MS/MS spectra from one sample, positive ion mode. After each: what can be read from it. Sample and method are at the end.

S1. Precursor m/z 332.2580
[332.2569, 100] C21H34NO2+ (precursor) / [197.1530, 45] C12H21O2+ / [240.1950, 12] C14H26NO2+ loss of C7H8 / [91.0537, 6] C7H7+ / [198.1563, 5] / [141.0905, 5] C8H13O2+ / [179.1424, 3] C12H19O+ / [97.0642, 3] C6H9O+
Best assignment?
Composition C21H34NO2+; not identified further. RT = 5.7 min

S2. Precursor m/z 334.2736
[334.2723, 100] C21H36NO2+ (precursor) / [199.1687, 16] C12H23O2+ / [181.1581, 10] C12H21O+ / [316.1567, 6] / [226.2159, 5] C14H28NO+ / [99.0799, 5] C6H11O+ / [274.1416, 4] / [302.1399, 4] / [288.1648, 3] / [302.1040, 3] / [242.2095, 3] C14H28NO2+ loss of C7H8 / [91.0536, 3] C7H7+ / [316.1206, 2] / [274.1107, 2] / [189.1043, 2] / [316.1924, 2] / [136.1121, 2] C9H14N+ / [234.1854, 2] / [71.0854, 2] C5H11+ / [153.1274, 2] C10H17O+ / [316.2264, 2] / [163.1484, 2] C12H19+
Best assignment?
Composition C21H36NO2+; not identified further. RT = 5.8 min

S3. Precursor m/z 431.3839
[395.3619, 100] C24H47N2O2+ loss of 2 H2O / [413.3724, 38] C24H49N2O3+ loss of H2O / [396.3651, 29] / [414.3757, 11] / [431.3826, 10] C24H51N2O4+ (precursor) / [377.3514, 9] C24H45N2O+ loss of 3 H2O / [324.3250, 6] C21H42NO+
What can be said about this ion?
Ion C24H51N2O4+, likely [M+H]+ of C24H50N2O4; structure open. RT = 5.8 min

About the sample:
Source given for the study: environmental samples
Acquired on: LTQ Orbitrap Elite
Site: Imperial Beach
Material: seawater or river water
Method: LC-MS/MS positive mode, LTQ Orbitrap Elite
Extract: PPL solid-phase extraction
Latitude and longitude as deposited: 32.58 N, 117.13 W
Setting: surf zone
Data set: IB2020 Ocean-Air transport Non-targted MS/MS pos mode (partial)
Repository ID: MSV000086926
